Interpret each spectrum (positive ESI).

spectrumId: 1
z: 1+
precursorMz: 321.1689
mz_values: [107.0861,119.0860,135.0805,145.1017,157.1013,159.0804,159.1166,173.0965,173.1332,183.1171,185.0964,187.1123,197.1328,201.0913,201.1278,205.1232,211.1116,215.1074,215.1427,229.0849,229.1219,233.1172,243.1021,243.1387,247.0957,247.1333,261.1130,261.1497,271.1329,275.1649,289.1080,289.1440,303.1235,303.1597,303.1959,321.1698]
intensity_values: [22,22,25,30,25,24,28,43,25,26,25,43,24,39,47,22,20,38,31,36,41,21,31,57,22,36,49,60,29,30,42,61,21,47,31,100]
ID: Ion formula C18H25O5+; adduct and structure open. Observed at 4.8 min.
Peak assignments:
- 321.1698 precursor
- 303.1597 C18H23O4+
- 289.1440 C17H21O4+
- 275.1649 C17H23O3+
- 271.1329 C17H19O3+
- 261.1497 C16H21O3+
- 261.1130 C15H17O4+
- 247.1333 C15H19O3+
- 243.1387 C16H19O2+
- 243.1021 C15H15O3+
- 233.1172 C14H17O3+
- 215.1074 C14H15O2+
- 211.1116 C15H15O+
- 205.1232 C13H17O2+
- 201.1278 C14H17O+
- 201.0913 C13H13O2+
- 197.1328 C15H17+
- 187.1123 C13H15O+
- 185.0964 C13H13O+
- 183.1171 C14H15+
- 173.1332 C13H17+
- 173.0965 C12H13O+
- 159.1166 C12H15+
- 159.0804 C11H11O+
- 157.1013 C12H13+
- 145.1017 C11H13+
- 135.0805 C9H11O+
- 119.0860 C9H11+
- 107.0861 C8H11+

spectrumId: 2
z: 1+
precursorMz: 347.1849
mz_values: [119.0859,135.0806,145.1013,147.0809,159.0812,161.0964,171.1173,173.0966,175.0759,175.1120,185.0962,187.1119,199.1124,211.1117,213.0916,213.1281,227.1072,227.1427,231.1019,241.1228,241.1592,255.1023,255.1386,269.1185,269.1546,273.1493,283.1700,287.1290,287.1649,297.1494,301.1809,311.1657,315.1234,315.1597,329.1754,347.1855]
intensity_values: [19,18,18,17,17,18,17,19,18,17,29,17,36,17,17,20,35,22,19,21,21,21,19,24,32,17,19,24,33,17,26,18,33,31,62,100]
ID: Ion formula C20H27O5+; adduct and structure open. Observed at 4.8 min.
Peak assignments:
- 347.1855 precursor
- 329.1754 C20H25O4+
- 315.1597 C19H23O4+
- 311.1657 C20H23O3+
- 301.1809 C19H25O3+
- 297.1494 C19H21O3+
- 287.1649 C18H23O3+
- 287.1290 C17H19O4+
- 283.1700 C19H23O2+
- 273.1493 C17H21O3+
- 269.1546 C18H21O2+
- 269.1185 C17H17O3+
- 255.1386 C17H19O2+
- 241.1592 C17H21O+
- 241.1228 C16H17O2+
- 231.1019 C14H15O3+
- 227.1072 C15H15O2+
- 213.1281 C15H17O+
- 213.0916 C14H13O2+
- 211.1117 C15H15O+
- 199.1124 C14H15O+
- 187.1119 C13H15O+
- 185.0962 C13H13O+
- 175.1120 C12H15O+
- 175.0759 C11H11O2+
- 173.0966 C12H13O+
- 171.1173 C13H15+
- 161.0964 C11H13O+
- 159.0812 C11H11O+
- 147.0809 C10H11O+
- 145.1013 C11H13+
- 135.0806 C9H11O+
- 119.0859 C9H11+

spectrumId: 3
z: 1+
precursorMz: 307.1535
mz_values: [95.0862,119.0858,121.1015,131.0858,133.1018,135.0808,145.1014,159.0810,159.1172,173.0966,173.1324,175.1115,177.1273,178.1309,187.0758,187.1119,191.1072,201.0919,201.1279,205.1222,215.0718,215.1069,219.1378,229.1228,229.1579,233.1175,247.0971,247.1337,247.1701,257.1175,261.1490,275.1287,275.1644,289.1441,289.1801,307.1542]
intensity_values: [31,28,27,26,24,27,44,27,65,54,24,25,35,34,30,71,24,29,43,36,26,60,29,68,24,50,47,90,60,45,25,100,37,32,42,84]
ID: Ion formula C17H23O5+; adduct and structure open. Observed at 4.8 min.
Peak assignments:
- 307.1542 precursor
- 289.1441 C17H21O4+
- 275.1287 C16H19O4+
- 261.1490 C16H21O3+
- 257.1175 C16H17O3+
- 247.1337 C15H19O3+
- 247.0971 C14H15O4+
- 233.1175 C14H17O3+
- 229.1228 C15H17O2+
- 219.1378 C14H19O2+
- 215.1069 C14H15O2+
- 205.1222 C13H17O2+
- 201.1279 C14H17O+
- 201.0919 C13H13O2+
- 191.1072 C12H15O2+
- 187.1119 C13H15O+
- 187.0758 C12H11O2+
- 177.1273 C12H17O+
- 175.1115 C12H15O+
- 173.1324 C13H17+
- 173.0966 C12H13O+
- 159.1172 C12H15+
- 159.0810 C11H11O+
- 145.1014 C11H13+
- 135.0808 C9H11O+
- 133.1018 C10H13+
- 131.0858 C10H11+
- 121.1015 C9H13+
- 119.0858 C9H11+
- 95.0862 C7H11+

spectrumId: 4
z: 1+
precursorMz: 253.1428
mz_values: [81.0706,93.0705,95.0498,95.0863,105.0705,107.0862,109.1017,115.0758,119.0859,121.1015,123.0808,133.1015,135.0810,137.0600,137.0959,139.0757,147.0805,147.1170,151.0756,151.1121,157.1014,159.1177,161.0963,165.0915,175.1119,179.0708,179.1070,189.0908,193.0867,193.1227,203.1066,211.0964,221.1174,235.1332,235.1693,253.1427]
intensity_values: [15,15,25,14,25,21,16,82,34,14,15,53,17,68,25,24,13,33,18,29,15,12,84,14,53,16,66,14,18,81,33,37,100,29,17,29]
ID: Ion formula C14H21O4+; adduct and structure open. Observed at 4.8 min.
Peak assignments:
- 253.1427 precursor
- 235.1332 C14H19O3+
- 221.1174 C13H17O3+
- 211.0964 C11H15O4+
- 203.1066 C13H15O2+
- 193.1227 C12H17O2+
- 193.0867 C11H13O3+
- 189.0908 C12H13O2+
- 179.1070 C11H15O2+
- 179.0708 C10H11O3+
- 175.1119 C12H15O+
- 165.0915 C10H13O2+
- 161.0963 C11H13O+
- 159.1177 C12H15+
- 157.1014 C12H13+
- 151.1121 C10H15O+
- 151.0756 C9H11O2+
- 147.1170 C11H15+
- 147.0805 C10H11O+
- 139.0757 C8H11O2+
- 137.0959 C9H13O+
- 137.0600 C8H9O2+
- 135.0810 C9H11O+
- 133.1015 C10H13+
- 123.0808 C8H11O+
- 121.1015 C9H13+
- 119.0859 C9H11+
- 115.0758 C6H11O2+
- 109.1017 C8H13+
- 107.0862 C8H11+
- 105.0705 C8H9+
- 95.0863 C7H11+
- 95.0498 C6H7O+
- 93.0705 C7H9+
- 81.0706 C6H9+

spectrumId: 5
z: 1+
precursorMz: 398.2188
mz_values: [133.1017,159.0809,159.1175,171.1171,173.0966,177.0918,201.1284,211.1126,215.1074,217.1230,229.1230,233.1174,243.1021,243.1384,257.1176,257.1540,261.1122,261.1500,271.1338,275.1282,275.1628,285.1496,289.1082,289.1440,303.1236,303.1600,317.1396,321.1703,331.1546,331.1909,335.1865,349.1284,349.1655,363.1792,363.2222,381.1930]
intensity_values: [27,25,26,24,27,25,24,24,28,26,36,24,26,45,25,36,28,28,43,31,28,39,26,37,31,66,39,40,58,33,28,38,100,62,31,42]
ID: Likely formula C20H28O7 ([M+NH4]+, ion C20H32NO7+). Observed at 4.8 min.
Peak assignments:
- 381.1930 C20H29O7+
- 349.1655 C19H25O6+
- 335.1865 C19H27O5+
- 331.1546 C19H23O5+
- 321.1703 C18H25O5+
- 317.1396 C18H21O5+
- 303.1600 C18H23O4+
- 303.1236 C17H19O5+
- 289.1440 C17H21O4+
- 285.1496 C18H21O3+
- 271.1338 C17H19O3+
- 261.1500 C16H21O3+
- 257.1540 C17H21O2+
- 233.1174 C14H17O3+
- 217.1230 C14H17O2+
- 215.1074 C14H15O2+
- 211.1126 C15H15O+
- 201.1284 C14H17O+
- 177.0918 C11H13O2+
- 173.0966 C12H13O+
- 171.1171 C13H15+
- 159.1175 C12H15+
- 159.0809 C11H11O+
- 133.1017 C10H13+

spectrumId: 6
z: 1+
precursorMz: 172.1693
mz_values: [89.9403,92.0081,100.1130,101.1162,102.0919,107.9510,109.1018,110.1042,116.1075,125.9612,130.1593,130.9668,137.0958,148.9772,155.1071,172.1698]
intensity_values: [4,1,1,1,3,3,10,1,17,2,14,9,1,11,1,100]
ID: Likely formula C10H21NO ([M+H]+, ion C10H22NO+). Observed at 4.8 min.
Peak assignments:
- 172.1698 precursor
- 130.1593 C8H20N+
- 116.1075 C6H14NO+
- 109.1018 C8H13+
- 102.0919 C5H12NO+
- 100.1130 C6H14N+
Ranked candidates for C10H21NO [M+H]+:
- 0.12 N,N-Dibutylacetamide, CCCCN(CCCC)C(C)=O
- 0.88 not listed

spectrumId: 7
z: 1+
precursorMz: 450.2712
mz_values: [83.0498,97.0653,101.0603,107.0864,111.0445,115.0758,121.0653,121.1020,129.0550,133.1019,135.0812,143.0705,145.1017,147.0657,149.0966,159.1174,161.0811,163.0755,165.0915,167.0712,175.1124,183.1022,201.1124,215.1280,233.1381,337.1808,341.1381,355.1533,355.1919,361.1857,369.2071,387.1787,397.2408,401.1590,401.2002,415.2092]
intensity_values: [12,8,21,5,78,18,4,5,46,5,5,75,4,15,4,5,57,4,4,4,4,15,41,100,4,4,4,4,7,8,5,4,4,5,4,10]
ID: Likely formula C21H36O9 ([M+NH4]+, ion C21H40NO9+). Observed at 4.9 min.
Peak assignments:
- 361.1857 C17H29O8+
- 215.1280 C11H19O4+
- 201.1124 C10H17O4+
- 183.1022 C10H15O3+
- 165.0915 C10H13O2+
- 161.0811 C7H13O4+
- 159.1174 C12H15+
- 149.0966 C10H13O+
- 147.0657 C6H11O4+
- 145.1017 C11H13+
- 143.0705 C7H11O3+
- 135.0812 C9H11O+
- 133.1019 C10H13+
- 129.0550 C6H9O3+
- 121.1020 C9H13+
- 115.0758 C6H11O2+
- 111.0445 C6H7O2+
- 107.0864 C8H11+
- 101.0603 C5H9O2+
- 97.0653 C6H9O+
- 83.0498 C5H7O+

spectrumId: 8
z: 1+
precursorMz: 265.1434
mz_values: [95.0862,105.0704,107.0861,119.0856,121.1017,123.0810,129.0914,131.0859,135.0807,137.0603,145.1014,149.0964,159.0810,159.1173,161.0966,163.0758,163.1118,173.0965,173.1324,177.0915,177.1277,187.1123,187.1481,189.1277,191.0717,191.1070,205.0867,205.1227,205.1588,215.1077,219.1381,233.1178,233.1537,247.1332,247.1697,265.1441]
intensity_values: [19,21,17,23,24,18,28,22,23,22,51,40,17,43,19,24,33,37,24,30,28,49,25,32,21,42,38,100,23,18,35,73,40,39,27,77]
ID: Ion formula C15H21O4+; adduct and structure open. Observed at 4.9 min.
Peak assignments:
- 265.1441 precursor
- 247.1332 C15H19O3+
- 233.1178 C14H17O3+
- 219.1381 C14H19O2+
- 215.1077 C14H15O2+
- 205.1227 C13H17O2+
- 205.0867 C12H13O3+
- 191.1070 C12H15O2+
- 191.0717 C11H11O3+
- 189.1277 C13H17O+
- 187.1481 C14H19+
- 187.1123 C13H15O+
- 177.1277 C12H17O+
- 177.0915 C11H13O2+
- 173.1324 C13H17+
- 173.0965 C12H13O+
- 163.1118 C11H15O+
- 163.0758 C10H11O2+
- 161.0966 C11H13O+
- 159.1173 C12H15+
- 159.0810 C11H11O+
- 149.0964 C10H13O+
- 145.1014 C11H13+
- 137.0603 C8H9O2+
- 135.0807 C9H11O+
- 131.0859 C10H11+
- 129.0914 C7H13O2+
- 123.0810 C8H11O+
- 121.1017 C9H13+
- 119.0856 C9H11+
- 107.0861 C8H11+
- 105.0704 C8H9+
- 95.0862 C7H11+

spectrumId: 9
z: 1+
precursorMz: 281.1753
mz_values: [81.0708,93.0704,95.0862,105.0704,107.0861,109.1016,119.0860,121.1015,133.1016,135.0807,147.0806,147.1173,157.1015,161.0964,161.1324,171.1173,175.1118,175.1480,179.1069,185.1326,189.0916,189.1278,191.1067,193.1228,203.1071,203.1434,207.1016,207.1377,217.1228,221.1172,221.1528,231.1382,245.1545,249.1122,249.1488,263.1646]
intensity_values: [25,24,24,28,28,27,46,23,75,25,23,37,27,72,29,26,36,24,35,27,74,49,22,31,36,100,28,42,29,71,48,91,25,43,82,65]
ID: Ion formula C16H25O4+; adduct and structure open. Observed at 4.9 min.
Peak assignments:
- 263.1646 C16H23O3+
- 249.1488 C15H21O3+
- 245.1545 C16H21O2+
- 231.1382 C15H19O2+
- 221.1172 C13H17O3+
- 217.1228 C14H17O2+
- 207.1377 C13H19O2+
- 207.1016 C12H15O3+
- 203.1434 C14H19O+
- 203.1071 C13H15O2+
- 193.1228 C12H17O2+
- 191.1067 C12H15O2+
- 189.1278 C13H17O+
- 185.1326 C14H17+
- 179.1069 C11H15O2+
- 175.1480 C13H19+
- 175.1118 C12H15O+
- 171.1173 C13H15+
- 161.1324 C12H17+
- 161.0964 C11H13O+
- 147.1173 C11H15+
- 147.0806 C10H11O+
- 135.0807 C9H11O+
- 133.1016 C10H13+
- 121.1015 C9H13+
- 119.0860 C9H11+
- 109.1016 C8H13+
- 107.0861 C8H11+
- 105.0704 C8H9+
- 95.0862 C7H11+
- 93.0704 C7H9+
- 81.0708 C6H9+

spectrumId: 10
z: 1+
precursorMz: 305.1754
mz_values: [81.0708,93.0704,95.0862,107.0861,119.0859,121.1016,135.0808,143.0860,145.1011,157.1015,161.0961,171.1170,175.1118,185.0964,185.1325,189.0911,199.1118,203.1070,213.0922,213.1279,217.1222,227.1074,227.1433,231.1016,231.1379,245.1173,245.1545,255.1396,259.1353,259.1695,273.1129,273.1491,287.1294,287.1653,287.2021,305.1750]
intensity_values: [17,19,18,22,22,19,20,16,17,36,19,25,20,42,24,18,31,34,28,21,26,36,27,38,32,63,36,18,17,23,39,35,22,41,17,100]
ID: Ion formula C18H25O4+; adduct and structure open. Observed at 4.9 min.
Peak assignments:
- 305.1750 precursor
- 287.1653 C18H23O3+
- 273.1491 C17H21O3+
- 259.1695 C17H23O2+
- 259.1353 C16H19O3+
- 255.1396 C17H19O2+
- 245.1545 C16H21O2+
- 245.1173 C15H17O3+
- 231.1379 C15H19O2+
- 231.1016 C14H15O3+
- 227.1433 C16H19O+
- 227.1074 C15H15O2+
- 217.1222 C14H17O2+
- 213.1279 C15H17O+
- 203.1070 C13H15O2+
- 199.1118 C14H15O+
- 189.0911 C12H13O2+
- 185.1325 C14H17+
- 185.0964 C13H13O+
- 175.1118 C12H15O+
- 171.1170 C13H15+
- 161.0961 C11H13O+
- 157.1015 C12H13+
- 145.1011 C11H13+
- 143.0860 C11H11+
- 135.0808 C9H11O+
- 121.1016 C9H13+
- 119.0859 C9H11+
- 107.0861 C8H11+
- 95.0862 C7H11+
- 93.0704 C7H9+
- 81.0708 C6H9+

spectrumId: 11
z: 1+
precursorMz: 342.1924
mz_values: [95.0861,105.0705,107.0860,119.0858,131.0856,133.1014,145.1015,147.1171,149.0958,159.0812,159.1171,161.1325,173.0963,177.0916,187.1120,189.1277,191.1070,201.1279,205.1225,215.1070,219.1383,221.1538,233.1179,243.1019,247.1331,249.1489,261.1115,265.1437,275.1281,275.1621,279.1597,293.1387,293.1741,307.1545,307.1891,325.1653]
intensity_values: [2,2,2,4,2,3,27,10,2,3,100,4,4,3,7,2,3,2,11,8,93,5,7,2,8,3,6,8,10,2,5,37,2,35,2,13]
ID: Likely formula C17H24O6 ([M+NH4]+, ion C17H28NO6+). Observed at 4.9 min.
Peak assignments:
- 325.1653 C17H25O6+
- 307.1545 C17H23O5+
- 293.1387 C16H21O5+
- 279.1597 C16H23O4+
- 275.1281 C16H19O4+
- 265.1437 C15H21O4+
- 247.1331 C15H19O3+
- 233.1179 C14H17O3+
- 221.1538 C14H21O2+
- 219.1383 C14H19O2+
- 215.1070 C14H15O2+
- 205.1225 C13H17O2+
- 187.1120 C13H15O+
- 159.1171 C12H15+
- 147.1171 C11H15+
- 145.1015 C11H13+
- 119.0858 C9H11+

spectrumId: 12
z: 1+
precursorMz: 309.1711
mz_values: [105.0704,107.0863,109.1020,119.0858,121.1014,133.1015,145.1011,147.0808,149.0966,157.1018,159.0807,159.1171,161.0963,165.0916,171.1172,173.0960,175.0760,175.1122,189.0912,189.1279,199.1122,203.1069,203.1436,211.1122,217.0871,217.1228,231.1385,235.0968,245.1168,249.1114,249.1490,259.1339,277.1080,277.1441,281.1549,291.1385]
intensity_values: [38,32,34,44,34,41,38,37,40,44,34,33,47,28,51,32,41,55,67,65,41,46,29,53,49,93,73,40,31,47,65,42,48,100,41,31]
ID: Ion formula C17H25O5+; adduct and structure open. Observed at 5.0 min.
Peak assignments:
- 277.1441 C16H21O4+
- 259.1339 C16H19O3+
- 249.1490 C15H21O3+
- 235.0968 C13H15O4+
- 231.1385 C15H19O2+
- 217.1228 C14H17O2+
- 211.1122 C15H15O+
- 203.1436 C14H19O+
- 203.1069 C13H15O2+
- 199.1122 C14H15O+
- 189.1279 C13H17O+
- 189.0912 C12H13O2+
- 175.1122 C12H15O+
- 175.0760 C11H11O2+
- 173.0960 C12H13O+
- 171.1172 C13H15+
- 165.0916 C10H13O2+
- 161.0963 C11H13O+
- 159.1171 C12H15+
- 159.0807 C11H11O+
- 157.1018 C12H13+
- 149.0966 C10H13O+
- 147.0808 C10H11O+
- 145.1011 C11H13+
- 133.1015 C10H13+
- 121.1014 C9H13+
- 119.0858 C9H11+
- 109.1020 C8H13+
- 107.0863 C8H11+
- 105.0704 C8H9+

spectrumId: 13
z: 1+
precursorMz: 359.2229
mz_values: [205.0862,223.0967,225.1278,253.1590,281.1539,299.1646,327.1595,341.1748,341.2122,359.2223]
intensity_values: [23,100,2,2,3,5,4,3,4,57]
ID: Ion formula C22H31O4+; adduct and structure open. Observed at 5.0 min.
Peak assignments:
- 359.2223 precursor
- 341.2122 C22H29O3+
- 299.1646 C19H23O3+
- 223.0967 C12H15O4+
- 205.0862 C12H13O3+

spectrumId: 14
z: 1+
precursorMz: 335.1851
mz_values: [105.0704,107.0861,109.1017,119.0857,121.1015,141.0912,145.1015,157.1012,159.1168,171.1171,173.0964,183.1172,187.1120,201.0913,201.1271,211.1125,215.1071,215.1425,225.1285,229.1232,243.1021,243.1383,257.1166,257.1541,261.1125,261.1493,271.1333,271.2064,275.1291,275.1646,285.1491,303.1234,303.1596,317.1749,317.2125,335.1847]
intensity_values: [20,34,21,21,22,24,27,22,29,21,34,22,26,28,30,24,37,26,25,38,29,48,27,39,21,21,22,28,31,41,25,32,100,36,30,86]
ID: Ion formula C19H27O5+; adduct and structure open. Observed at 5.0 min.
Peak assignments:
- 335.1847 precursor
- 317.1749 C19H25O4+
- 303.1596 C18H23O4+
- 285.1491 C18H21O3+
- 275.1646 C17H23O3+
- 275.1291 C16H19O4+
- 271.1333 C17H19O3+
- 261.1493 C16H21O3+
- 261.1125 C15H17O4+
- 257.1541 C17H21O2+
- 243.1383 C16H19O2+
- 229.1232 C15H17O2+
- 225.1285 C16H17O+
- 215.1071 C14H15O2+
- 201.1271 C14H17O+
- 201.0913 C13H13O2+
- 187.1120 C13H15O+
- 183.1172 C14H15+
- 173.0964 C12H13O+
- 171.1171 C13H15+
- 159.1168 C12H15+
- 157.1012 C12H13+
- 145.1015 C11H13+
- 141.0912 C8H13O2+
- 121.1015 C9H13+
- 119.0857 C9H11+
- 109.1017 C8H13+
- 107.0861 C8H11+
- 105.0704 C8H9+

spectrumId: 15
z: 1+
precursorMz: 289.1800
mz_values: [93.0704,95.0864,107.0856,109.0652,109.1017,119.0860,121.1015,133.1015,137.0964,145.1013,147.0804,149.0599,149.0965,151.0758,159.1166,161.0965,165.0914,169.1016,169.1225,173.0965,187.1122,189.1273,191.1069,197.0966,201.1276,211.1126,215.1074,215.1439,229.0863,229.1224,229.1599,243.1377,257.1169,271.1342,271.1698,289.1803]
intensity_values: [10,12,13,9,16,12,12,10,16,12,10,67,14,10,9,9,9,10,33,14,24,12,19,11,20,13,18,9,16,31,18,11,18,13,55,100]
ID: Ion formula C18H25O3+; adduct and structure open. Observed at 5.0 min.
Peak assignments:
- 289.1803 precursor
- 271.1698 C18H23O2+
- 243.1377 C16H19O2+
- 229.1599 C16H21O+
- 229.1224 C15H17O2+
- 215.1439 C15H19O+
- 215.1074 C14H15O2+
- 211.1126 C15H15O+
- 201.1276 C14H17O+
- 191.1069 C12H15O2+
- 189.1273 C13H17O+
- 187.1122 C13H15O+
- 173.0965 C12H13O+
- 169.1225 C10H17O2+
- 169.1016 C13H13+
- 165.0914 C10H13O2+
- 161.0965 C11H13O+
- 159.1166 C12H15+
- 151.0758 C9H11O2+
- 149.0965 C10H13O+
- 149.0599 C9H9O2+
- 147.0804 C10H11O+
- 145.1013 C11H13+
- 137.0964 C9H13O+
- 133.1015 C10H13+
- 121.1015 C9H13+
- 119.0860 C9H11+
- 109.1017 C8H13+
- 109.0652 C7H9O+
- 107.0856 C8H11+
- 95.0864 C7H11+
- 93.0704 C7H9+

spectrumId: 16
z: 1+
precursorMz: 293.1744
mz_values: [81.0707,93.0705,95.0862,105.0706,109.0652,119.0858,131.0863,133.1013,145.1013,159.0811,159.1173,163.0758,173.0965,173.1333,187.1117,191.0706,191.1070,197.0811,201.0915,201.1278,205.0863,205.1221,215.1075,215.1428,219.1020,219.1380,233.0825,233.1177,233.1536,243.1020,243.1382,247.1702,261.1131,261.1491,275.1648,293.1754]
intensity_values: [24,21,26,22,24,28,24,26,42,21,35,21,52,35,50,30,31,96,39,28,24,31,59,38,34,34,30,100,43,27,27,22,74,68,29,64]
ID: Ion formula C17H25O4+; adduct and structure open. Observed at 5.0 min.
Peak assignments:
- 293.1754 precursor
- 275.1648 C17H23O3+
- 261.1491 C16H21O3+
- 247.1702 C16H23O2+
- 243.1382 C16H19O2+
- 233.1536 C15H21O2+
- 233.1177 C14H17O3+
- 219.1380 C14H19O2+
- 219.1020 C13H15O3+
- 215.1428 C15H19O+
- 215.1075 C14H15O2+
- 205.1221 C13H17O2+
- 205.0863 C12H13O3+
- 201.1278 C14H17O+
- 197.0811 C10H13O4+
- 191.1070 C12H15O2+
- 191.0706 C11H11O3+
- 187.1117 C13H15O+
- 173.1333 C13H17+
- 173.0965 C12H13O+
- 163.0758 C10H11O2+
- 159.1173 C12H15+
- 159.0811 C11H11O+
- 145.1013 C11H13+
- 133.1013 C10H13+
- 131.0863 C10H11+
- 119.0858 C9H11+
- 109.0652 C7H9O+
- 105.0706 C8H9+
- 95.0862 C7H11+
- 93.0705 C7H9+
- 81.0707 C6H9+

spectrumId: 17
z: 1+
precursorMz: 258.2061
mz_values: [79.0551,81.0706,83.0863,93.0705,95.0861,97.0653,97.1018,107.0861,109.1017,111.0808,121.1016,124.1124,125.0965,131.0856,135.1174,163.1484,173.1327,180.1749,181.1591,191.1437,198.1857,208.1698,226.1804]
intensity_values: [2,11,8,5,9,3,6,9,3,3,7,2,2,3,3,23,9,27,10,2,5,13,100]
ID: Likely formula C14H27NO3 ([M+H]+, ion C14H28NO3+). Likely class: Fatty Acyls. Observed at 5.0 min.
Peak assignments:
- 226.1804 C13H24NO2+
- 208.1698 C13H22NO+
- 198.1857 C12H24NO+
- 181.1591 C12H21O+
- 180.1749 C12H22N+
- 173.1327 C13H17+
- 163.1484 C12H19+
- 121.1016 C9H13+
- 107.0861 C8H11+
- 97.1018 C7H13+
- 95.0861 C7H11+
- 93.0705 C7H9+
- 83.0863 C6H11+
- 81.0706 C6H9+
Ranked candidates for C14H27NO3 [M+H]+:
- 0.09 COC(=O)CCCCCCCCCCCC(N)=O (in silico)
- 0.03 14-amino-14-oxotetradecanoic acid, NC(=O)CCCCCCCCCCCCC(=O)O (in silico)
- 0.88 not listed

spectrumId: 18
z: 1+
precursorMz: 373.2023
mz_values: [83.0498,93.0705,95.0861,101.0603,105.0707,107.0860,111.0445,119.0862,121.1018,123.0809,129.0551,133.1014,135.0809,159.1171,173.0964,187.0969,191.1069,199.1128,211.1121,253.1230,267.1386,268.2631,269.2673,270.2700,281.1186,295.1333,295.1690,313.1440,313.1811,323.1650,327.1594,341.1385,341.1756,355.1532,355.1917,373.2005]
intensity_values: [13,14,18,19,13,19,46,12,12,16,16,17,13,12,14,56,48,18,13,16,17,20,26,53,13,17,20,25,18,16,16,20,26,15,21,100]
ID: Ion formula C22H29O5+; adduct and structure open. Observed at 5.0 min.
Peak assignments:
- 373.2005 precursor
- 355.1917 C22H27O4+
- 341.1756 C21H25O4+
- 327.1594 C20H23O4+
- 323.1650 C21H23O3+
- 313.1811 C20H25O3+
- 313.1440 C19H21O4+
- 295.1690 C20H23O2+
- 295.1333 C19H19O3+
- 267.1386 C18H19O2+
- 253.1230 C17H17O2+
- 211.1121 C15H15O+
- 199.1128 C14H15O+
- 191.1069 C12H15O2+
- 187.0969 C9H15O4+
- 173.0964 C12H13O+
- 159.1171 C12H15+
- 135.0809 C9H11O+
- 133.1014 C10H13+
- 129.0551 C6H9O3+
- 123.0809 C8H11O+
- 121.1018 C9H13+
- 119.0862 C9H11+
- 111.0445 C6H7O2+
- 107.0860 C8H11+
- 105.0707 C8H9+
- 101.0603 C5H9O2+
- 95.0861 C7H11+
- 93.0705 C7H9+
- 83.0498 C5H7O+
Ranked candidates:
- 0.30 Neoquassin, COC1=CC(C)C2CC3OC(O)CC4C(C)=C(OC)C(=O)C(C2(C)C1=O)C34C as [M+H-H2O]+
- 0.05 COC1=CC(C)C2CC3OC=CC4C(C)=C(OC)C(=O)C(C2(C)C1=O)C34C as [M+H]+
- 0.65 not listed

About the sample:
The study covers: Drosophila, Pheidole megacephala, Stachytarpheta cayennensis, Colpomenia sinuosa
Acquired on: Q Exactive
Material: seawater dissolved organic matter
Latitude and longitude as deposited: 21.63 N, 158.05 W
Method: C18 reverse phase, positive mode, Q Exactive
Extract: methanol (100%)
Dataset: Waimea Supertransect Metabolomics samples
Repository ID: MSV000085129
